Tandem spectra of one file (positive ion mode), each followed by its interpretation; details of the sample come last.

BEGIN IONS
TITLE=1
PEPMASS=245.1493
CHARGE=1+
245.1501 255 C11H21N2O4+ precursor
227.1385 431 C11H19N2O3+ (loss of H2O)
210.1309 44
209.1283 999 C11H17N2O2+ (loss of 2 H2O)
199.1114 37
198.1494 42
184.1334 92 C10H18NO2+ (loss of CH3NO2)
166.1225 115 C10H16NO+ (loss of CH5NO3)
158.1176 128 C8H16NO2+ (loss of C3H5NO2)
157.0997 25
146.1174 330 C7H16NO2+ (loss of C4H5NO2)
140.1072 193 C8H14NO+
138.0546 67
132.1020 73 C6H14NO2+
124.0476 31
123.0807 45 C8H11O+
121.1018 44 C9H13+
119.0866 31
105.0710 25
97.1018 28
86.0969 476 C5H12N+
72.0814 458 C4H10N+
70.0657 43 C4H8N+
70.0294 56 C3H4NO+
51.8971 21
END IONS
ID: The ion is C11H21N2O4+. Retention time: 160 s.

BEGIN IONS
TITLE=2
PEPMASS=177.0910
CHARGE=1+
177.0908 999 C11H13O2+ precursor
159.0803 351 C11H11O+ (loss of H2O)
150.1000 28
149.0960 575 C10H13O+ (loss of CO)
149.0595 26 C9H9O2+ (loss of C2H4)
145.1034 18
135.0808 97 C9H11O+ (loss of C2H2O)
133.0648 84 C9H9O+ (loss of C2H4O)
132.0807 292
131.0855 448 C10H11+ (loss of CH2O2)
121.1013 57 C9H13+ (loss of C2O2)
121.0646 46 C8H9O+ (loss of C3H4O)
119.0493 104 C8H7O+ (loss of C3H6O)
117.0700 280 C9H9+ (loss of C2H4O2)
115.9007 21
111.0441 57 C6H7O2+ (loss of C5H6)
107.0855 93 C8H11+ (loss of C3H2O2)
107.0495 42 C7H7O+ (loss of C4H6O)
105.0702 76 C8H9+ (loss of C3H4O2)
95.0495 180 C6H7O+ (loss of C5H6O)
93.0703 137 C7H9+ (loss of C4H4O2)
91.0547 114 C7H7+ (loss of C4H6O2)
83.0496 74 C5H7O+ (loss of C6H6O)
79.0548 91 C6H7+ (loss of C5H6O2)
58.0659 30
56.9655 19
55.0185 45 C3H3O+
END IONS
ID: The ion is C11H13O2+. Retention time: 154 s.

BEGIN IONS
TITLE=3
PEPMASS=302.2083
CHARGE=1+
280.0230 46
260.7269 48
242.1377 40
189.1237 80 C8H17N2O3+
171.1129 151 C8H15N2O2+
144.1019 126 C7H14NO2+
143.1177 431 C7H15N2O+
132.1019 79 C6H14NO2+
130.0858 41 C6H12NO2+
128.0278 45
86.0969 999 C5H12N+
84.0812 44 C5H10N+
79.0550 42 C6H7+
75.0560 36
72.0813 37
70.0658 53 C4H8N+
69.0704 51 C5H9+
54.9234 30
END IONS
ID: C14H28N3O4+; most likely C14H27N3O4 as [M+H]+. No structure assigned. Retention time: 161 s.
Ranked candidates for C14H27N3O4 [M+H]+: 0.17 Gly-Ile-Ile, CCC(C)C(NC(=O)C(NC(=O)CN)C(C)CC)C(=O)O; 0.05 Gly-Leu-Ile, CCC(C)C(NC(=O)C(CC(C)C)NC(=O)CN)C(=O)O; 0.04 Gly-Ile-Leu, CCC(C)C(NC(=O)CN)C(=O)NC(CC(C)C)C(=O)O; 0.74 something else

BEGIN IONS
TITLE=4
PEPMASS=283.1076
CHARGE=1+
283.1068 346 C16H15N2O3+ precursor
265.1583 32
265.0976 63 C16H13N2O2+ (loss of H2O)
184.0031 33
173.0959 286 C12H13O+
149.0596 78 C9H9O2+
147.0803 101 C10H11O+
137.0599 82 C8H9O2+
136.0756 999 C8H10NO+
123.0442 49 C7H7O2+
86.0970 46
70.0658 52 C4H8N+
54.0280 24
END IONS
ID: Tentative composition C16H15N2O3+. Another ion of the same compound would help confirm this. Retention time: 153 s.

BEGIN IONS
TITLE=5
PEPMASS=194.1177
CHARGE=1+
194.1173 999 C11H16NO2+ precursor
149.0957 56 C10H13O+ (loss of CH3NO)
149.0597 26 C9H9O2+ (loss of C2H7N)
148.0835 64
147.0806 98 C10H11O+ (loss of CH5NO)
136.0475 35
135.0800 48 C9H11O+ (loss of C2H5NO)
135.0439 486 C8H7O2+ (loss of C3H9N)
134.1047 28
133.1013 58 C10H13+ (loss of CH3NO2)
133.0646 58 C9H9O+ (loss of C2H7NO)
131.0854 44 C10H11+ (loss of CH5NO2)
123.0916 32
121.1013 28 C9H13+ (loss of C2H3NO2)
119.0858 23 C9H11+ (loss of C2H5NO2)
109.0651 24 C7H9O+ (loss of C4H7NO)
107.0857 49 C8H11+ (loss of C3H5NO2)
107.0493 52 C7H7O+ (loss of C4H9NO)
106.0729 24
105.0701 57 C8H9+ (loss of C3H7NO2)
95.0494 27 C6H7O+ (loss of C5H9NO)
93.0703 33 C7H9+
91.0545 53 C7H7+
79.0545 29 C6H7+
69.0706 25 C5H9+
67.0547 21 C5H7+
58.0659 162
56.9655 21
END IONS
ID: The ion is C11H16NO2+. Retention time: 160 s.

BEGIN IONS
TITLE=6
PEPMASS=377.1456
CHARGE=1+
377.1451 999 C17H21N4O6+ precursor
359.1332 58
323.1950 45
244.0903 41
243.0874 971
216.0759 64 C11H10N3O2+
200.0821 33 C11H10N3O+
172.0867 89 C10H10N3+
164.1063 20
117.0548 24 C5H9O3+
99.0444 102 C5H7O2+
86.0968 28
81.0338 53 C5H5O+
75.0448 49 C3H7O2+
73.0288 25 C3H5O2+
71.0497 30 C4H7O+
71.0135 25 C3H3O2+
69.0341 115 C4H5O+
61.0291 23 C2H5O2+
57.0343 74 C3H5O+
END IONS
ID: Level 2: Riboflavin | C17H20N4O6 | [M+H]+ | Cc1cc2nc3c(O)nc(=O)nc-3n(CC(O)C(O)C(O)CO)c2cc1C. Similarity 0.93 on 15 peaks. Retention time: 148 s.

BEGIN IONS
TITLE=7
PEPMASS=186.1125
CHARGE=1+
186.1124 331 C9H16NO3+ precursor
127.0949 36
126.0914 999 C7H12NO+ (loss of C2H4O2)
86.0969 75 C5H12N+
83.0861 114 C6H11+
55.0550 35
END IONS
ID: The ion is C9H16NO3+. Retention time: 159 s.

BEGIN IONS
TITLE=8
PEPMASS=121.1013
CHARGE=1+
121.1012 569 C9H13+ precursor
119.0856 38
116.9662 160
109.0234 26
105.0702 113 C8H9+ (loss of CH4)
103.0543 102
103.0485 21
99.0037 53
97.0079 262
95.0496 88
94.0737 39
93.0703 999 C7H9+ (loss of C2H4)
91.0548 174 C7H7+ (loss of C2H6)
80.9457 30
79.0548 514 C6H7+ (loss of C3H6)
78.9975 26
76.0221 31
74.0605 25
67.0549 101 C5H7+ (loss of C4H6)
56.9655 27
55.0549 76 C4H7+ (loss of C5H6)
53.0393 27
END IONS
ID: The ion is C9H13+. Retention time: 153 s.

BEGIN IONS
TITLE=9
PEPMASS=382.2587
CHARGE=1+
382.2586 999 C21H36NO5+ precursor
365.2481 15
364.2476 152 C21H34NO4+ (loss of H2O)
346.2387 66 C21H32NO3+ (loss of 2 H2O)
328.2270 48 C21H30NO2+ (loss of 3 H2O)
244.1904 73 C13H26NO3+
230.1753 56 C12H24NO3+
226.1812 25 C13H24NO2+
214.1802 16 C12H24NO2+
212.1631 26
208.1696 23 C13H22NO+
194.1549 15 C12H20NO+
147.0804 13 C10H11O+
133.0646 17 C9H9O+
129.1023 16
121.0645 28 C8H9O+
120.0812 13 C8H10N+
110.0719 17
105.0703 34 C8H9+
94.0652 37 C6H8N+
91.0545 71 C7H7+
86.0969 14 C5H12N+
84.0811 17 C5H10N+
82.0655 16 C5H8N+
79.0548 15 C6H7+
74.0607 17 C3H8NO+
72.0811 14 C4H10N+
70.0657 32 C4H8N+
END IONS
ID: C21H36NO5+; most likely C21H35NO5 as [M+H]+. No structure assigned. Retention time: 162 s.

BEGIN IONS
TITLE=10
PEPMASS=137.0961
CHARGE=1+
137.0960 999 C9H13O+ precursor
128.9509 78
123.0390 15
122.0364 16
119.0860 34 C9H11+ (loss of H2O)
119.0494 27
114.9710 24
110.1044 15
110.0966 23
110.0602 14
109.1014 205 C8H13+ (loss of CO)
109.0648 58 C7H9O+ (loss of C2H4)
107.0859 48 C8H11+ (loss of CH2O)
96.0448 36
95.0859 106 C7H11+ (loss of C2H2O)
95.0495 397 C6H7O+ (loss of C3H6)
93.0701 51 C7H9+ (loss of C2H4O)
91.0546 105 C7H7+ (loss of C2H6O)
88.9688 13
81.0704 174 C6H9+ (loss of C3H4O)
81.0341 17 C5H5O+ (loss of C4H8)
79.0547 40 C6H7+ (loss of C3H6O)
69.0341 18 C4H5O+ (loss of C5H8)
67.0549 279 C5H7+ (loss of C4H6O)
56.9655 17
55.9352 59
55.0549 29 C4H7+ (loss of C5H6O)
55.0186 25 C3H3O+ (loss of C6H10)
END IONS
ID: The ion is C9H13O+. Retention time: 152 s.

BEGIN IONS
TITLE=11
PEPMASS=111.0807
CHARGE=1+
111.0806 739 C7H11O+ precursor
106.9630 67
97.0098 46
96.0097 62
95.0499 55 C6H7O+ (loss of CH4)
93.0703 179 C7H9+ (loss of H2O)
93.0450 29
91.0547 79
88.9528 223
88.0047 51
87.0045 109
83.0861 242 C6H11+ (loss of CO)
83.0609 51
83.0498 85 C5H7O+ (loss of C2H4)
70.9424 389
70.0657 45
69.0705 142 C5H9+ (loss of C2H2O)
69.0341 35
67.0549 118 C5H7+ (loss of C2H4O)
56.9656 72
56.0584 42
55.0550 999 C4H7+ (loss of C3H4O)
55.0186 186 C3H3O+ (loss of C4H8)
53.0394 37
END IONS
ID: The ion is C7H11O+. Retention time: 162 s.

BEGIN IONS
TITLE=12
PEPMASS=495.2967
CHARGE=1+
495.2961 999 C28H39N4O4+ precursor
478.2714 62 C28H36N3O4+ (loss of NH3)
466.2700 216 C27H36N3O4+ (loss of CH3N)
458.1582 36
453.2439 32
452.2559 88 C26H34N3O4+ (loss of C2H5N)
421.2126 63 C25H29N2O4+ (loss of C3H10N2)
387.1120 39
283.1317 38 C16H17N3O2+•
271.0968 87 C16H15O4+
253.0844 52 C14H11N3O2+•
225.0914 122 C15H13O2+
155.1180 216 C8H15N2O+
129.1387 98 C7H17N2+
129.1025 36 C6H13N2O+
113.0713 41 C5H9N2O+
112.1124 267 C7H14N+
100.0759 220 C5H10NO+
98.0967 89 C6H12N+
86.0969 49 C5H12N+
85.0846 29
84.0812 129 C5H10N+
70.0656 42 C4H8N+
58.0657 40 C3H8N+
56.0502 77 C3H6N+
END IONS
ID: C28H39N4O4+; most likely C28H38N4O4 as [M+H]+. No structure assigned. Retention time: 149 s.
Ranked candidates for C28H38N4O4 [M+H]+: 0.17 O=C1CC2NCCCNCCCCN(CCCN1)C(=O)CCc1ccc(O)c(c1)Oc1ccc2cc1 (in silico); 0.03 O=C1CC2NCCCNCCCCN(CCCN1)C(=O)C(Cc1ccc(O)cc1)c1cc2ccc1O (in silico); 0.80 something else

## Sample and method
Species: Rattus norvegicus
Mass spectrometer: Q Exactive
Sample: treatment: prebiotic diet (GOS and polydextrose); latitude and longitude as deposited: 42.06 N, 87.67 W; strain: Sprague Dawley; method: C18 reverse phase, positive mode, Q Exactive; material: feces; extract: methanol-water methanol-water (1:1); time: time point 2
Study: ONR Primary - Stool and Plasma
